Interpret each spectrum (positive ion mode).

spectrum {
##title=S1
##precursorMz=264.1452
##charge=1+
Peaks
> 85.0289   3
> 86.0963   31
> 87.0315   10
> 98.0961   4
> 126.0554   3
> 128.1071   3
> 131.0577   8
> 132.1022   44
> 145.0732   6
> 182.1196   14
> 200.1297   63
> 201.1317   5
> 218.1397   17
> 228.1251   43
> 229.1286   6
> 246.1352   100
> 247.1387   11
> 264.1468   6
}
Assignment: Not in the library, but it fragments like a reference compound (CC(C)CC(NC(C=O)C(O)C(O)C(O)CO)C(=O)O) offset by -30.0106 = -CH2O. Ion C11H22NO6+, neutral C11H21NO6. The formula is firmer than the structure. Elutes at 0.6 min.

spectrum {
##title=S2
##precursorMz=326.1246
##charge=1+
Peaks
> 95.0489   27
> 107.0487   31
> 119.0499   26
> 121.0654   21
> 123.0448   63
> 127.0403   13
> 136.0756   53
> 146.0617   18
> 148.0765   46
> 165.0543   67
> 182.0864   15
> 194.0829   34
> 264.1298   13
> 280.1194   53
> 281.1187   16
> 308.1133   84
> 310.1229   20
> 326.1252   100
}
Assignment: Assigned ions: 308.1133 C15H18NO6+, 280.1194 C14H18NO5+, 165.0543 C9H9O3+, 148.0765 C9H10NO+, 136.0756 C8H10NO+, 123.0448 C7H7O2+. Composition C15H20NO7+; not identified further. Confidence 1.00. Elutes at 0.6 min.

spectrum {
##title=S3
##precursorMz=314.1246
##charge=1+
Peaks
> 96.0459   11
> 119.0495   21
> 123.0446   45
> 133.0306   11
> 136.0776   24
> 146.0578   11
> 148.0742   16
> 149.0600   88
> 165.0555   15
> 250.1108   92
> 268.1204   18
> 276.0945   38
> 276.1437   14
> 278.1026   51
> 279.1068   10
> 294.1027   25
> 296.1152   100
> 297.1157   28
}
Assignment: Assigned ions: 296.1152 C14H18NO6+, 278.1026 C14H16NO5+, 268.1204 C13H18NO5+, 149.0600 C9H9O2+, 123.0446 C7H7O2+, 119.0495 C8H7O+. C14H20NO7+; most likely C14H19NO7 as [M+H]+. No structure assigned. Confidence 0.96. Elutes at 0.6 min.
Chance of each structure for C14H19NO7 [M+H]+: O=C(O)C(Cc1ccc(O)cc1)NCC1(O)OCC(O)C1O (in silico) (0.13); O=C(O)C(Cc1ccc(O)cc1)NCC(=O)C(O)C(O)CO (in silico) (0.03); something else (0.84)

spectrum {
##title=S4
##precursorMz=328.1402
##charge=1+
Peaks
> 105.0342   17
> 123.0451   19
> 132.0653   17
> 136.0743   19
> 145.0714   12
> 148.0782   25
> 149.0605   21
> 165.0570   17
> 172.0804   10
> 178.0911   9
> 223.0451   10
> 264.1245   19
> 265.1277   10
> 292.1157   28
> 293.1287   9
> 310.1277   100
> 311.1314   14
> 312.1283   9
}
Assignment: Ion formula probably C15H22NO7+. Confidence 0.83. Elutes at 0.8 min.

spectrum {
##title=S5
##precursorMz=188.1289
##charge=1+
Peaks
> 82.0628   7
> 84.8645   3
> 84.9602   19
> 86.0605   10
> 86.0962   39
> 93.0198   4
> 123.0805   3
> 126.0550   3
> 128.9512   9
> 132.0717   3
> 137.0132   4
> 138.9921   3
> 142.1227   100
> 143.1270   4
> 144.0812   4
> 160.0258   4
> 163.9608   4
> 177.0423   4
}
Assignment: C9H18NO3+; most likely C9H17NO3 as [M+H]+. No structure assigned. Confidence 0.93. Elutes at 0.8 min.

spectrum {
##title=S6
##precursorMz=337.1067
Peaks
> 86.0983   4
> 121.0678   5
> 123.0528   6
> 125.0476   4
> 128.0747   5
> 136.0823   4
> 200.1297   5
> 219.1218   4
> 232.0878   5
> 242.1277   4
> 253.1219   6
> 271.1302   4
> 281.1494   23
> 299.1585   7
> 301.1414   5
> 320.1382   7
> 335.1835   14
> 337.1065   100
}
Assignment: No confident match or formula. Elutes at 0.9 min.

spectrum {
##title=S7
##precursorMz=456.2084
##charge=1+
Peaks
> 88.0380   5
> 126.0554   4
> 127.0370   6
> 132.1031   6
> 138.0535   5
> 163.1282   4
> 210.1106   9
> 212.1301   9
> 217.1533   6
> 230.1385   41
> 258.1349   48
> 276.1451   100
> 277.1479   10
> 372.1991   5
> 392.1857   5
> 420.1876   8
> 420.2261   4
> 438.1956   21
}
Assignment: Fragment formulas: 438.1956 C18H32NO11+, 276.1451 C12H22NO6+, 258.1349 C12H20NO5+, 230.1385 C11H20NO4+. C18H34NO12+; most likely C18H33NO12 as [M+H]+. No structure assigned. Confidence 0.93. Elutes at 0.9 min.
Chance of each structure for C18H33NO12 [M+H]+: CC(C)CC(NCC1(O)OCC(O)C(OC2OC(CO)C(O)C(O)C2O)C1O)C(=O)O (0.22); CC(C)CC(NCC1(O)OC(CO)C(OC2OC(CO)C(O)C(O)C2O)C1O)C(=O)O (0.13); something else (0.65)

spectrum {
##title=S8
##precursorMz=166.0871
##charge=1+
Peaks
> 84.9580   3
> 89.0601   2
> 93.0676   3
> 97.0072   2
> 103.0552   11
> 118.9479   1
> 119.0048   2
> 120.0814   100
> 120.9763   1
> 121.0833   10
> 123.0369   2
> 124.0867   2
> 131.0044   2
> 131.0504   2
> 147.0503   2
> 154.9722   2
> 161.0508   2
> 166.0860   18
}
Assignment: [M+H]+, C9H11NO2, NC(Cc1ccccc1)C(=O)O, Phenylalanine [level 2]. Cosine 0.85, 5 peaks. Elutes at 0.9 min.

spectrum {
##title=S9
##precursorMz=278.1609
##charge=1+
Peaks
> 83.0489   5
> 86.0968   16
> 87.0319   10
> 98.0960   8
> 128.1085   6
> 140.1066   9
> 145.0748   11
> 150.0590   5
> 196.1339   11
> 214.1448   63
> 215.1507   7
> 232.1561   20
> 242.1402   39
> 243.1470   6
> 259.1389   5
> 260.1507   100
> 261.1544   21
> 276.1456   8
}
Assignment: Fragments: 260.1507 C12H22NO5+, 214.1448 C11H20NO3+. C12H24NO6+; most likely C12H23NO6 as [M+H]+. No structure assigned. Confidence 0.97. Elutes at 1.1 min.

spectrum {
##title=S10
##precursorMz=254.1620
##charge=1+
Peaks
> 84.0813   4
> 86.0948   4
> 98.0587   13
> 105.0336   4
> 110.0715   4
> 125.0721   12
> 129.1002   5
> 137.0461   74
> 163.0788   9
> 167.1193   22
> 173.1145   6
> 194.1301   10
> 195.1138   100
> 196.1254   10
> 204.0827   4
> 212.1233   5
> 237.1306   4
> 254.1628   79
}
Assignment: C11H20N5O2+; most likely C11H19N5O2 as [M+H]+. No structure assigned. Class: Carboxylic acids and derivatives. Confidence 0.90. Elutes at 1.3 min.
Chance of each structure for C11H19N5O2 [M+H]+: Verpacamide A, NC(N)=NCCCC1NC(=O)C2CCCN2C1=O (0.51); something else (0.49)

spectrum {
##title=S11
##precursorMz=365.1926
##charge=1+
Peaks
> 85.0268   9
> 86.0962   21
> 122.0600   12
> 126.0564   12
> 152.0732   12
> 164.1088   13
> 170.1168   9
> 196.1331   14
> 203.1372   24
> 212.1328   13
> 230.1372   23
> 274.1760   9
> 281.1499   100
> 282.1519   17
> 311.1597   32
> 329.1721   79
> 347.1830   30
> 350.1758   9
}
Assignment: C15H29N2O8+; most likely C15H28N2O8 as [M+H]+. No structure assigned. Confidence 0.92. Elutes at 1.5 min.

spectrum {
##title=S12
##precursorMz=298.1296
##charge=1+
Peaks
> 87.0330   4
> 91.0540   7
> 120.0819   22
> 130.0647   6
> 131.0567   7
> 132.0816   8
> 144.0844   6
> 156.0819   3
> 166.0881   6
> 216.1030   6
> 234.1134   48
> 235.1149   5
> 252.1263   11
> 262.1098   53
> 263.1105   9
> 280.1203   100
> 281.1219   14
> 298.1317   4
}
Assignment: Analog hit: a known compound | O=CC(NC(Cc1ccccc1)C(=O)O)C(O)C(O)C(O)CO | [M+H]+ | delta -30.0106 | -CH2O. Formula C14H19NO6, [M+H]+. Treat the relationship as a lead only. Elutes at 1.5 min.

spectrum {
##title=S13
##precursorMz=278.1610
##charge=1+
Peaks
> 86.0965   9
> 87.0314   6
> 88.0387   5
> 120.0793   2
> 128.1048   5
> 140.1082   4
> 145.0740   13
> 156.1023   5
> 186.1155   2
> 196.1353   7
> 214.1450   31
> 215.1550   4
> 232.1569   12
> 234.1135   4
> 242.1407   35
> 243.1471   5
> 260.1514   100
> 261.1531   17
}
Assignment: C12H24NO6+; most likely C12H23NO6 as [M+H]+. No structure assigned. Confidence 0.98. Elutes at 1.8 min.

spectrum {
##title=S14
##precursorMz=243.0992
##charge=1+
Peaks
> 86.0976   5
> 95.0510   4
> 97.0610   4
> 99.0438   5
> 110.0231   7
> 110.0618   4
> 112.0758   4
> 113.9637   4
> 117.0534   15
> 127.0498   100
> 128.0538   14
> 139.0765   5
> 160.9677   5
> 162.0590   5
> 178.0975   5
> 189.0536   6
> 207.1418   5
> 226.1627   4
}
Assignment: C10H15N2O5+; most likely C10H14N2O5 as [M+H]+. No structure assigned. Confidence 0.90. Elutes at 1.9 min.
Chance of each structure for C10H14N2O5 [M+H]+: Thymidine, Cc1cn(C2CC(O)C(CO)O2)c(=O)[nH]c1=O (0.11); something else (0.89)

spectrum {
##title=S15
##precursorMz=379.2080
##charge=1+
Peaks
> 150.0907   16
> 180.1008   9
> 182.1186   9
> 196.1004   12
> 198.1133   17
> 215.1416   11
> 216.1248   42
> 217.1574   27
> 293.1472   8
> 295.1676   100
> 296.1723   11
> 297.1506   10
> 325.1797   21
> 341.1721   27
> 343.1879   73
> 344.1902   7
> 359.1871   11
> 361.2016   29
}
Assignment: C16H31N2O8+; most likely C16H30N2O8 as [M+H]+. No structure assigned. Confidence 0.94. Elutes at 1.9 min.
Chance of each structure for C16H30N2O8 [M+H]+: CC(C)C(NC(=O)C(NCC(=O)C(O)C(O)C(O)CO)C(C)C)C(=O)O (in silico) (0.15); CC(C)C(NC(=O)C(NCC1(O)OCC(O)C(O)C1O)C(C)C)C(=O)O (in silico) (0.04); something else (0.81)

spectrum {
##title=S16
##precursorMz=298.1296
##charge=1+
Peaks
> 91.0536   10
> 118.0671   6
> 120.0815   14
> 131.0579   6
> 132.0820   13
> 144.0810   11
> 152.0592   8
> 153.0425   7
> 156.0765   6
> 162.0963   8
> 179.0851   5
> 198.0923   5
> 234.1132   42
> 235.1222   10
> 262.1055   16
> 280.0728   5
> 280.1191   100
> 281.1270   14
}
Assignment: C14H20NO6+; most likely C14H19NO6 as [M+H]+. No structure assigned. Confidence 0.93. Elutes at 2.0 min.
Chance of each structure for C14H19NO6 [M+H]+: O=C(O)C(Cc1ccccc1)NCC1(O)OCC(O)C1O (0.22); O=C(O)C(Cc1ccccc1)NCC(=O)C(O)C(O)CO (0.10); something else (0.68)

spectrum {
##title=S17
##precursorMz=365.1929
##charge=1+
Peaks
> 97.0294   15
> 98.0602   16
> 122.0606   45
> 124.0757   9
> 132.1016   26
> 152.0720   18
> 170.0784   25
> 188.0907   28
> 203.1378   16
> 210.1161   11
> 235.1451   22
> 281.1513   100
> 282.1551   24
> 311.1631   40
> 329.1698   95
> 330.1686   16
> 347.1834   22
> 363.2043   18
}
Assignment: C15H29N2O8+; most likely C15H28N2O8 as [M+H]+. No structure assigned. Class: Carboxylic acids and derivatives. Confidence 0.92. Elutes at 2.0 min.

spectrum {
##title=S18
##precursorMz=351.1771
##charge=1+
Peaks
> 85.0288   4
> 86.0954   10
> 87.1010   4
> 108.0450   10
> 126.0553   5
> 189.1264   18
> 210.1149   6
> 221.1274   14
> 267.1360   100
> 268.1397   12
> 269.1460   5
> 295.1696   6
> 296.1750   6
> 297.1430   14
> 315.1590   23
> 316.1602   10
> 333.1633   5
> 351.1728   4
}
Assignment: C14H27N2O8+; most likely C14H26N2O8 as [M+H]+. No structure assigned. Class: Carboxylic acids and derivatives. Confidence 0.94. Elutes at 2.1 min.

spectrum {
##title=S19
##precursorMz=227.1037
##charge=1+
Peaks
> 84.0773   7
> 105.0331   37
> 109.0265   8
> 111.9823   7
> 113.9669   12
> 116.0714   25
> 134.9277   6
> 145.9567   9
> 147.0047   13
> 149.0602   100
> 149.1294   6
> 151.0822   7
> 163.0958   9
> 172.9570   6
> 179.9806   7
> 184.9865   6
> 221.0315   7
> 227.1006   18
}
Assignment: Composition C10H15N2O4+; not identified further. Confidence 0.92. Elutes at 2.3 min.

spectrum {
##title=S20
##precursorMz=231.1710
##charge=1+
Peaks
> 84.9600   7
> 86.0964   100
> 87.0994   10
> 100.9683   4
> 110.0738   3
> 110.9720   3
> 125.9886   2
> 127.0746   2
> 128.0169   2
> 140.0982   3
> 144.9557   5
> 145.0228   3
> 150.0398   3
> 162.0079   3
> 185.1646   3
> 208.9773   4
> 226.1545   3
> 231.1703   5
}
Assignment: C11H23N2O3+; most likely C11H22N2O3 as [M+H]+. No structure assigned. Confidence 0.94. Elutes at 2.4 min.

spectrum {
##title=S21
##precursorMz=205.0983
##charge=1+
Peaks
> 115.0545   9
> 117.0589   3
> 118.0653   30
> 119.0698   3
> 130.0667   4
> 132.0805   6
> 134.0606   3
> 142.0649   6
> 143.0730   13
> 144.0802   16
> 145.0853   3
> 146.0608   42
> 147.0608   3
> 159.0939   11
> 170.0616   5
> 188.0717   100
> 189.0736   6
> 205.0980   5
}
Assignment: C11H12N2O2, seen as [M+H]+. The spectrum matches Tryptophan, [nH]1cc(CC(N)C(=O)O)c2ccccc12 (MSI level 2). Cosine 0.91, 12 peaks. Elutes at 2.4 min.

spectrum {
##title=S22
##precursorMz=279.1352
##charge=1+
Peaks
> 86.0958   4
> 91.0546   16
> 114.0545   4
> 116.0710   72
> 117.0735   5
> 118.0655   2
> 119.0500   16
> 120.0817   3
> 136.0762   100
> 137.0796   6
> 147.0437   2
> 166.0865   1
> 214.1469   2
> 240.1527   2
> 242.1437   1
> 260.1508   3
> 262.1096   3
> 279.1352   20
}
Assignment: Fragment formulas: 136.0762 C8H10NO+, 116.0710 C5H10NO2+. Putatively tyrosyl-proline (C14H18N2O4, [M+H]+): NC(Cc1ccc(O)cc1)C(=O)N1CCCC1C(=O)O A positional isomer or stereoisomer could give the same spectrum. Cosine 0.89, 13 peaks. Elutes at 2.5 min.

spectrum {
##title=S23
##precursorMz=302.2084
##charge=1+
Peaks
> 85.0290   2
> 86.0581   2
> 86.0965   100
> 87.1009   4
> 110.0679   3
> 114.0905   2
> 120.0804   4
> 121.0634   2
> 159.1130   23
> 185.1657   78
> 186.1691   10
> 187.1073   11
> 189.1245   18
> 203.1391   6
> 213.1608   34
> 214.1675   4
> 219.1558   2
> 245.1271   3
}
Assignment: C14H28N3O4+; most likely C14H27N3O4 as [M+H]+. No structure assigned. Confidence 0.94. Elutes at 2.6 min.

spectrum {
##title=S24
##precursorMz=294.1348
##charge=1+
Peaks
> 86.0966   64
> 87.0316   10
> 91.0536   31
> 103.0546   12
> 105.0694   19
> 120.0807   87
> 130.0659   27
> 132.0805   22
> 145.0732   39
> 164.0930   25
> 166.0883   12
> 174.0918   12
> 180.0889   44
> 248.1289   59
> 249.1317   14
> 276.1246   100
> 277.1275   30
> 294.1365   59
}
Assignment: Composition C15H20NO5+; not identified further. Confidence 0.99. Elutes at 2.6 min.

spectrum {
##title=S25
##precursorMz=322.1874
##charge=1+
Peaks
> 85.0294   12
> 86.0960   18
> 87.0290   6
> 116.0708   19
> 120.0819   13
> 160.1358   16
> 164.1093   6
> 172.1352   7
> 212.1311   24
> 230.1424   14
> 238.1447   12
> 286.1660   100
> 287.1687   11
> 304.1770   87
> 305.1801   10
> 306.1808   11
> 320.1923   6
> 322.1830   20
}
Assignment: C14H28NO7+; most likely C14H27NO7 as [M+H]+. No structure assigned. Confidence 0.92. Elutes at 2.7 min.
Chance of each structure for C14H27NO7 [M+H]+: CCOC(=O)C(CC(C)C)NCC(=O)C(O)C(O)C(O)CO (in silico) (0.10); something else (0.90)

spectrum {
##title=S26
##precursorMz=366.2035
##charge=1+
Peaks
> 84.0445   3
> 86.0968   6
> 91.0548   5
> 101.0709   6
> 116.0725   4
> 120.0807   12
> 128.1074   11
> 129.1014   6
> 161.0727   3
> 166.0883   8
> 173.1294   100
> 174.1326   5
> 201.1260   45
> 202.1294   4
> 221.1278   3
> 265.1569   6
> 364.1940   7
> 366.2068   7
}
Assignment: Assigned ions: 173.1294 C8H17N2O2+, 128.1074 C7H14NO+, 120.0807 C8H10N+. C18H28N3O5+; most likely C18H27N3O5 as [M+H]+. No structure assigned. Confidence 0.94. Elutes at 2.8 min.
Chance of each structure for C18H27N3O5 [M+H]+: Thr-Val-Phe, CC(C)C(NC(=O)C(N)C(C)O)C(=O)NC(Cc1ccccc1)C(=O)O (0.53); something else (0.47)

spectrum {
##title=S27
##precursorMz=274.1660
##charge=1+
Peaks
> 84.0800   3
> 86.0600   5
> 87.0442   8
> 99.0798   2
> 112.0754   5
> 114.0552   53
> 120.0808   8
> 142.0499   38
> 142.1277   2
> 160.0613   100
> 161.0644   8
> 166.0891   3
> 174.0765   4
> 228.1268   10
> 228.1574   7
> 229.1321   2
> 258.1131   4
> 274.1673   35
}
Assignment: C13H24NO5+; most likely C13H23NO5 as [M+H]+. No structure assigned. Confidence 0.96. Elutes at 2.8 min.
Chance of each structure for C13H23NO5 [M+H]+: CCCCCC(=O)CC(NCCCC(=O)O)C(=O)O (in silico) (0.21); something else (0.79)

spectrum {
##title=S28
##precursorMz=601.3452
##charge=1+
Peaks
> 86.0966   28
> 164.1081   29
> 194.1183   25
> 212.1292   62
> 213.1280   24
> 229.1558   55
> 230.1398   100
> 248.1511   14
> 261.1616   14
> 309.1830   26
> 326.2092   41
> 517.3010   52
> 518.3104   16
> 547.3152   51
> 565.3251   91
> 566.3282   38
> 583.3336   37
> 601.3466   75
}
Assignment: Fragment formulas: 565.3251 C28H45N4O8+, 230.1398 C11H20NO4+, 229.1558 C11H21N2O3+, 212.1292 C11H18NO3+. C28H49N4O10+; most likely C28H48N4O10 as [M+H]+. No structure assigned. Confidence 0.91. Elutes at 2.8 min.

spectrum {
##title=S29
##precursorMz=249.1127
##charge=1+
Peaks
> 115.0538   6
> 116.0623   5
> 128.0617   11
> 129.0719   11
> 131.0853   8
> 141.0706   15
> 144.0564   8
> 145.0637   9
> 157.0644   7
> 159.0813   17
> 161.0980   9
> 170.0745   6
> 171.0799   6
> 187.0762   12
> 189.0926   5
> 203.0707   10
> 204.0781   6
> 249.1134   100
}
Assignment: Composition C14H17O4+; not identified further. Confidence 1.00. Elutes at 2.8 min.

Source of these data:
Species: Homo sapiens
Acquired on: maXis
Clinical group: rotavirus vaccine responder
Extract: ethanol extraction
Material: stool
Recent antibiotic use: Never
Project: CMI - UVA Fecal Metabolomics 10.11.2018
Keywords: CMI, GNPS, Fecal, Metabolomics
Repository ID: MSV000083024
